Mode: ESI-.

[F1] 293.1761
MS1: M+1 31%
**top (60-100%)** 236.105 [C13H16O4-•], 221.154 [C14H21O2-]
**high (25-60%)** 293.177 [C17H25O4- (precursor)], 220.147 [C14H20O2-•], 193.159 [C13H21O-], 136.088 [C9H12O-•]
**mid (5-25%)** 249.186 [C16H25O2-], 206.039, 205.124 [C13H17O2-], 192.115 [C12H16O2-•], 96.959, 71.013
**low (0-5%)** 65.059
Level 4: C17H25O4-. Retention 352 s. Energy setting: 40.

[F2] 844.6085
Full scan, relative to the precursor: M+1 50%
**top (60-100%)** 281.248 [C18H33O2-]
**mid (5-25%)** 770.571 [C43H81NO8P-], 301.805, 78.958 [O3P-], 59.012
Lipid: PC 18:1_18:1 (C44H84NO8P, [M+CH3COO]-). Chain lengths come from the fragments; sn-positions and double-bond positions are open. Retention 350 s. Energy setting: 40.

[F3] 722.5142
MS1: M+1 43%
**top (60-100%)** 303.233 [C20H31O2-]
**mid (5-25%)** 722.513 [C41H73NO7P- (precursor)], 436.282 [C21H43NO6P-], 418.275, 78.958, 59.013
**low (0-5%)** 239.238 [C16H31O-], 196.038 [C5H11NO5P-], 140.011 [C2H7NO4P-]
Composition C41H73NO7P-; not identified further. Class: Glycerophospholipids. Confidence 1.00. Retention 348 s. Energy setting: 40.

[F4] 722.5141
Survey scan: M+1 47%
**top (60-100%)** 303.233 [C20H31O2-]
**mid (5-25%)** 722.515 [C41H73NO7P- (precursor)], 436.283 [C21H43NO6P-], 259.244, 140.010, 78.958, 59.013
**low (0-5%)** 418.275
Likely formula C41H74NO7P ([M-H]-, ion C41H73NO7P-). Class: Glycerophospholipids. Confidence 1.00. Retention 353 s. Energy setting: 40.

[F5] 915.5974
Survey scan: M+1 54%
**top (60-100%)** 915.597 [C49H88O13P- (precursor)]
**high (25-60%)** 311.294, 78.958
**mid (5-25%)** 828.134, 531.051, 506.216, 305.248 [C20H33O2-], 301.785, 283.267, 241.013
Level 3: PI 20:0_20:3 | C49H89O13P | [M-H]-. Retention 350 s. Energy setting: 40.

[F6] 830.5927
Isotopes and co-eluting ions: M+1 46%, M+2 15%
**top (60-100%)** 281.248 [C18H33O2-]
**high (25-60%)** 770.571 [C43H81NO8P-]
**mid (5-25%)** 78.958
**low (0-5%)** 253.217 [C16H29O2-]
phosphatidylcholine; PC 18:1_18:1; C44H84NO8P; [M+HCOO]-. Retention 353 s. Energy setting: 40.

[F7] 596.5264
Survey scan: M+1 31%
**top (60-100%)** 536.504 [C34H66NO3-], 59.012
**high (25-60%)** 280.265 [C18H34NO-]
**mid (5-25%)** 254.250, 237.222 [C16H29O-]
**low (0-5%)** 488.483 [C33H62NO-], 266.250
Composition C36H70NO5-; not identified further. Confidence 1.00. Retention 354 s. Energy setting: 40.

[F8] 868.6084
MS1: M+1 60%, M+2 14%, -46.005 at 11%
**top (60-100%)** 305.249 [C20H33O2-]
**high (25-60%)** 794.570 [C45H81NO8P-], 281.250
**mid (5-25%)** 642.926, 610.010, 569.457 [C37H61O4-], 301.786, 78.958
[M+CH3COO]- of PC 18:1_20:3, C46H84NO8P (rule-based lipid annotation). Retention 350 s. Energy setting: 40.

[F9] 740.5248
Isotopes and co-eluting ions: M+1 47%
**top (60-100%)** 279.233 [C18H31O2-]
**high (25-60%)** 305.249 [C20H33O2-], 281.248 [C18H33O2-]
**mid (5-25%)** 740.523 [C41H75NO8P- (precursor)], 478.293 [C23H45NO7P-], 255.232 [C16H31O2-], 253.217 [C16H29O2-], 140.011 [C2H7NO4P-], 78.958
**low (0-5%)** 301.781
Fragments are those of a phosphatidylethanolamine. Mass fits PE 18:1_18:2, C41H76NO8P, as [M-H]-. Retention 348 s. Energy setting: 40.

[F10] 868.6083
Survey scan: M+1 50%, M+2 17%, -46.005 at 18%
**top (60-100%)** 794.573, 303.232 [C20H31O2-]
**high (25-60%)** 301.792, 283.265, 78.958
**mid (5-25%)** 525.957, 508.342, 313.879, 305.249 [C20H33O2-], 281.248 [C18H33O2-], 259.242, 133.061, 83.024
Fragments are those of a phosphatidylcholine. Mass fits PC 18:0_20:4, C46H84NO8P, as [M+CH3COO]-. Retention 354 s. Energy setting: 40.

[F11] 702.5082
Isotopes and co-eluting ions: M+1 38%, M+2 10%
**top (60-100%)** 253.217 [C16H29O2-]
**high (25-60%)** 702.513 [C38H73NO8P- (precursor)], 301.803, 269.249, 267.233 [C17H31O2-], 255.233 [C16H31O2-], 78.958 [O3P-]
**mid (5-25%)** 662.891, 620.240, 456.324 [C25H47NO4P-], 288.274, 284.271, 283.264 [C18H35O2-], 281.247, 239.201 [C15H27O2-], 196.037 [C5H11NO5P-], 171.036, 165.895, 140.011 [C2H7NO4P-], 118.940
phosphatidylethanolamine; PE 33:1; C38H74NO8P; [M-H]-. Retention 350 s. Energy setting: 40.

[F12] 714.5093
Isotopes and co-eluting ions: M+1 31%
**top (60-100%)** 251.202 [C16H27O2-]
**high (25-60%)** 714.503 [C39H73NO8P- (precursor)], 283.264 [C18H35O2-], 281.247 [C18H33O2-], 253.218 [C16H29O2-]
**mid (5-25%)** 301.802, 279.232 [C18H31O2-], 241.120 [C9H22O5P-], 140.011 [C6H4O4-•], 84.969, 78.958, 59.013
Level 3: PE 34:2 | C39H74NO8P | [M-H]-. Retention 351 s. Energy setting: 40.

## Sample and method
Organism: Homo sapiens; Rickettsia parkeri
Instrument: Thermo Q Exactive HF hybrid Orbitrap
Study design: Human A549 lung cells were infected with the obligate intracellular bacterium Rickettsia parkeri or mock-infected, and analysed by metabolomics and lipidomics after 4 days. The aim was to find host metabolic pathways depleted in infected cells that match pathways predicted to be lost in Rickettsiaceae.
Preparation in this study: Cells washed in PBS, scraped, extracted in ice-cold methanol with internal lipid standards; HILIC metabolomics and lipidomics on Q Exactive HF, positive and negative mode separately, full MS-ddMS2.
Time: 4 days
Treatment: Rickettsia parkeri infection
Material: A549 cells
Strain: A549
Dataset: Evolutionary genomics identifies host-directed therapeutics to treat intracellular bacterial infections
